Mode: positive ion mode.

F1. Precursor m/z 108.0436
50.014 | 53; 51.022 | 56 C4H3+; 52.018 | 61 C3H2N+; 53.000 | 9 C3HO+
53.037 | 53 C4H5+; 53.997 | 100 C2NO+; 54.033 | 12 C3H4N+; 55.933 | 51
56.936 | 7; 58.035 | 8; 61.005 | 23; 62.015 | 12
66.033 | 9 C4H4N+; 67.040 | 27; 75.011 | 17; 76.014 | 15
78.032 | 9; 80.048 | 75 C5H6N+
ID: Likely formula C6H5NO ([M+H]+, ion C6H6NO+). Estimated probability 0.90. Observed at 0.5 min.

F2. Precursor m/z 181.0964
53.038 | 11 C4H5+; 55.056 | 5 C4H7+; 55.932 | 14; 56.048 | 9 C3H6N+
57.932 | 5; 65.036 | 16; 67.040 | 28; 68.013 | 10 C3H2NO+
68.049 | 7 C4H6N+; 70.064 | 100 C4H8N+; 71.067 | 17; 81.042 | 10
85.034 | 6; 115.055 | 11; 127.051 | 7 C5H7N2O2+
ID: Ion formula C9H13N2O2+; adduct and structure open. Estimated probability 0.99. Observed at 0.6 min.

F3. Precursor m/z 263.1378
51.021 | 14 C4H3+; 55.016 | 12; 55.054 | 44 C4H7+; 56.963 | 11
57.055 | 14; 63.022 | 8 C5H3+; 77.038 | 100 C6H5+; 78.045 | 12
79.054 | 20 C6H7+; 83.060 | 8 C4H7N2+; 85.041 | 12 C3H5N2O+; 91.056 | 37
93.043 | 12 C5H5N2+; 96.031 | 11; 107.049 | 67 C7H7O+; 114.045 | 8
116.051 | 9 C8H6N+; 140.045 | 8
ID: Likely formula C14H18N2O3 ([M+H]+, ion C14H19N2O3+). Estimated probability 0.94. Observed at 1.0 min.

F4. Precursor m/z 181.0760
50.016 | 8; 51.022 | 100 C4H3+; 53.038 | 10 C4H5+; 63.021 | 11 C5H3+
70.065 | 19; 74.016 | 12; 75.022 | 86; 76.031 | 20
77.038 | 82 C6H5+; 78.045 | 11; 86.016 | 6; 89.038 | 7 C7H5+
91.047 | 6; 100.016 | 6; 101.038 | 7 C8H5+; 102.032 | 9 C7H4N+
125.036 | 6; 126.044 | 25
ID: Ion formula C12H9N2+; adduct and structure open. Estimated probability 0.96. Observed at 1.0 min.

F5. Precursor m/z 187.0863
50.014 | 7; 51.023 | 100 C4H3+; 52.026 | 16; 56.011 | 6 C2H2NO+
56.965 | 5; 65.038 | 6 C5H5+; 66.022 | 5; 66.043 | 2
72.933 | 3; 75.021 | 7; 77.038 | 65 C6H5+; 78.040 | 7
81.959 | 5; 89.037 | 14 C7H5+; 90.045 | 3; 91.040 | 4
104.046 | 5; 117.056 | 5
ID: Ion formula probably C11H11N2O+. Estimated probability 0.64. Observed at 1.2 min.

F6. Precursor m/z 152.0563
51.022 | 5; 53.012 | 100 C2HN2+; 53.996 | 30 C2NO+; 54.016 | 4
55.028 | 15 C2H3N2+; 65.036 | 7; 69.011 | 6; 70.065 | 10
75.009 | 26; 80.022 | 20
ID: Ion formula C5H6N5O+; adduct and structure open. Estimated probability 1.00. Observed at 1.3 min.

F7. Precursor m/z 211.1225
51.024 | 10 C4H3+; 55.054 | 11 C4H7+; 63.019 | 9; 70.065 | 12 C4H8N+
77.038 | 37 C6H5+; 89.038 | 19 C7H5+; 101.036 | 29; 102.043 | 24
114.030 | 8; 115.054 | 22 C9H7+; 116.053 | 9; 127.053 | 100 C10H7+
128.047 | 37 C9H6N+; 128.058 | 34; 129.051 | 9; 140.048 | 19 C10H6N+
154.064 | 46 C11H8N+; 180.063 | 11
ID: Likely formula C14H14N2 ([M+H]+, ion C14H15N2+). Estimated probability 0.93. Observed at 1.3 min.
Structure candidates for C14H14N2 [M+H]+, most likely first: 0.41 1-propyl-9H-pyrido[3,4-b]indole, CCCc1nccc2c1[nH]c1ccccc12; 0.59 something else

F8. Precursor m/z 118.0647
50.015 | 64; 51.022 | 66 C4H3+; 52.018 | 6; 52.030 | 7
61.006 | 28; 62.013 | 100; 63.021 | 84; 64.028 | 15
65.039 | 49 C5H5+; 74.014 | 18; 75.020 | 22; 89.038 | 34 C7H5+
91.042 | 5; 98.011 | 14
ID: Ion formula C8H8N+; adduct and structure open. Likely class: Indoles and derivatives. Estimated probability 1.00. Observed at 1.4 min.

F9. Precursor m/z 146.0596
50.014 | 31; 51.022 | 37 C4H3+; 52.032 | 2; 56.935 | 7
62.015 | 22; 63.023 | 100 C5H3+; 64.030 | 10; 65.038 | 36 C5H5+
74.014 | 13; 76.015 | 8; 76.028 | 6; 77.035 | 5
86.013 | 3; 89.037 | 94 C7H5+; 90.042 | 10; 91.051 | 10
ID: Ion formula C9H8NO+; adduct and structure open. Likely class: Indoles and derivatives. Estimated probability 1.00. Observed at 1.4 min.

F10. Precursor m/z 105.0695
50.015 | 100; 51.021 | 48 C4H3+; 62.014 | 12; 73.006 | 9
74.012 | 6; 85.004 | 2
ID: Ion formula C8H9+; adduct and structure open. Estimated probability 1.00. Observed at 1.4 min.

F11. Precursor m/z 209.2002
51.020 | 4; 53.037 | 8 C4H5+; 54.030 | 15; 55.053 | 100 C4H7+
57.059 | 11; 63.027 | 3; 65.039 | 23 C5H5+; 69.042 | 9
77.037 | 12 C6H5+; 89.038 | 22 C7H5+; 113.035 | 3; 114.042 | 5
115.054 | 31; 126.048 | 8; 139.050 | 5; 154.071 | 3
181.080 | 6; 191.060 | 5
ID: Ion formula C13H25N2+; adduct and structure open. Estimated probability 0.99. Observed at 1.5 min.

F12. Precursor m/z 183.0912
51.022 | 60 C4H3+; 53.038 | 33 C4H5+; 62.014 | 23; 63.022 | 96 C5H3+
75.022 | 64; 77.040 | 96; 87.021 | 53; 89.037 | 100 C7H5+
90.038 | 28; 101.036 | 71; 102.046 | 50; 113.036 | 74
115.051 | 25; 126.044 | 31; 127.052 | 70 C10H7+; 128.052 | 23
139.052 | 92 C11H7+; 140.051 | 37
ID: Likely formula C12H10N2 ([M+H]+, ion C12H11N2+). Estimated probability 0.97. Observed at 1.7 min.
Structure candidates for C12H10N2 [M+H]+, most likely first: 0.07 5,10-dihydrophenazine, c1ccc2c(c1)Nc1ccccc1N2; 0.05 9H-carbazol-3-amine, Nc1ccc2[nH]c3ccccc3c2c1; 0.88 something else

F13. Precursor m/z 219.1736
55.052 | 24; 63.022 | 30 C5H3+; 65.038 | 100 C5H5+; 75.021 | 17
77.037 | 50 C6H5+; 79.052 | 17; 91.053 | 23 C7H7+; 92.055 | 29
95.000 | 23; 103.051 | 20; 105.069 | 32 C8H9+; 106.071 | 19
115.052 | 63 C9H7+; 116.059 | 16; 129.066 | 17; 131.049 | 26
139.049 | 19; 177.068 | 18
ID: Ion formula C15H23O+; adduct and structure open. Estimated probability 0.97. Observed at 1.8 min.

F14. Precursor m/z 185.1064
51.023 | 78 C4H3+; 53.038 | 64 C4H5+; 54.041 | 47; 63.024 | 36 C5H3+
65.037 | 41 C5H5+; 66.045 | 74; 67.027 | 13 C3H3N2+; 77.037 | 33 C6H5+
80.049 | 100 C5H6N+; 81.055 | 27; 87.023 | 19; 89.038 | 38 C7H5+
92.047 | 14; 93.055 | 45; 107.058 | 16; 113.036 | 27
139.055 | 47; 140.050 | 23 C10H6N+
ID: Likely formula C12H12N2 ([M+H]+, ion C12H13N2+). Estimated probability 0.97. Observed at 1.8 min.

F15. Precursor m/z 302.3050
55.045 | 45; 57.069 | 57 C4H9+; 58.064 | 14 C3H8N+; 68.051 | 6 C4H6N+
70.064 | 100 C4H8N+; 77.037 | 41; 88.077 | 72 C4H10NO+; 109.051 | 29
119.032 | 21; 155.055 | 8; 203.964 | 7; 292.094 | 40
ID: Likely formula C18H39NO2 ([M+H]+, ion C18H40NO2+). Estimated probability 0.98. Observed at 2.1 min.
Structure candidates, most likely first: 0.36 2,2'-(Tetradecylimino)diethanol, CCCCCCCCCCCCCCN(CCO)CCO as [M+H]+; 0.06 stearic acid, CCCCCCCCCCCCCCCCCC(=O)O as [M+NH4]+; 0.58 something else

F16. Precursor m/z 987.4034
69.032 | 5 C2H6NaO+; 195.061 | 51 C8H12NaO4+; 196.065 | 5; 213.071 | 7
281.098 | 100; 282.101 | 12; 299.107 | 17; 367.136 | 59
368.142 | 12; 385.141 | 9; 453.169 | 30; 454.172 | 7
539.204 | 11; 540.223 | 3; 557.213 | 4 C24H38NaO13+; 558.215 | 3
625.241 | 3; 626.237 | 4
ID: Likely formula C44H68O23 ([M+Na]+, ion C44H68NaO23+). Estimated probability 0.94. Observed at 2.2 min.
Structure candidates for C44H68O23 [M+Na]+, most likely first: 0.22 CC(O)CC(=O)OC(C)CC(=O)OC(C)CC(=O)OC(C)CC(=O)OC(C)CC(=O)OC(C)CC(=O)OC(C)CC(=O)OC(C)CC(=O)OC(C)CC(=O)OC(C)CC(=O)OC(C)CC(=O)O (in silico); 0.78 something else

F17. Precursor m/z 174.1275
51.022 | 100 C4H3+; 63.024 | 12 C5H3+; 65.037 | 41 C5H5+; 75.021 | 14
76.027 | 10; 77.038 | 60 C6H5+; 78.046 | 17; 89.038 | 43 C7H5+
90.045 | 11; 91.054 | 37 C7H7+; 101.039 | 13 C8H5+; 103.054 | 10 C8H7+
115.054 | 44 C9H7+; 116.056 | 25; 117.057 | 13; 127.055 | 9
142.067 | 9; 143.072 | 17
ID: Ion formula C12H16N+; adduct and structure open. Estimated probability 1.00. Observed at 2.5 min.

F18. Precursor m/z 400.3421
55.022 | 4; 55.054 | 88 C4H7+; 56.058 | 5; 57.057 | 3
57.071 | 3; 59.048 | 2; 67.057 | 4; 69.069 | 13 C5H9+
72.081 | 100 C4H10N+; 73.083 | 4; 74.088 | 4; 79.054 | 2
83.084 | 7 C6H11+; 93.071 | 4; 95.081 | 3; 98.059 | 5 C5H8NO+
132.076 | 3; 197.110 | 2
ID: Ion formula C23H46NO4+; adduct and structure open. Estimated probability 0.98. Observed at 2.7 min.

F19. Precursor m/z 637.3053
55.053 | 8 C4H7+; 57.070 | 100 C4H9+; 58.075 | 9; 65.039 | 11 C5H5+
81.031 | 8 C3H6NaO+; 83.048 | 94 C5H7O+; 84.052 | 7; 91.052 | 9
98.982 | 9; 105.071 | 9 C8H9+; 117.067 | 8; 129.068 | 8
132.093 | 12; 141.069 | 33; 147.116 | 54 C11H15+; 151.016 | 8
158.116 | 5 C8H16NO2+; 337.021 | 9
ID: Best formula C23H46N6O13 as [M+Na]+; not identified further. Observed at 2.8 min.

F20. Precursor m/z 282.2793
53.035 | 8; 55.017 | 43 C3H3O+; 55.054 | 100 C4H7+; 56.024 | 6
56.056 | 10; 57.069 | 29 C4H9+; 60.084 | 11; 69.070 | 10 C5H9+
71.085 | 23 C5H11+; 72.046 | 20 C3H6NO+; 77.037 | 6 C6H5+; 79.053 | 34 C6H7+
81.069 | 39 C6H9+; 86.057 | 7; 96.080 | 4 C6H10N+; 103.051 | 5
122.094 | 15
ID: Ion formula C18H36NO+; adduct and structure open. May be an in-source fragment. Estimated probability 1.00. Observed at 2.9 min.

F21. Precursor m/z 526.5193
55.053 | 19 C4H7+; 57.070 | 100 C4H9+; 58.064 | 3; 58.072 | 3
69.070 | 5 C5H9+; 70.065 | 35; 71.085 | 16 C5H11+; 72.081 | 4
73.028 | 5 C3H5O2+; 81.068 | 3; 85.104 | 5; 88.076 | 39
95.084 | 6 C7H11+; 102.090 | 5; 106.088 | 3; 207.203 | 3
283.266 | 3; 486.496 | 3
ID: Ion formula C33H68NO3+; adduct and structure open. Estimated probability 0.96. Observed at 3.0 min.

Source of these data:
Organism: Antarctic bacteria
Mass spectrometer: Agilent QTOF
Sample metadata: treatment: lipopolysaccharide (LPS); medium: M2
Study: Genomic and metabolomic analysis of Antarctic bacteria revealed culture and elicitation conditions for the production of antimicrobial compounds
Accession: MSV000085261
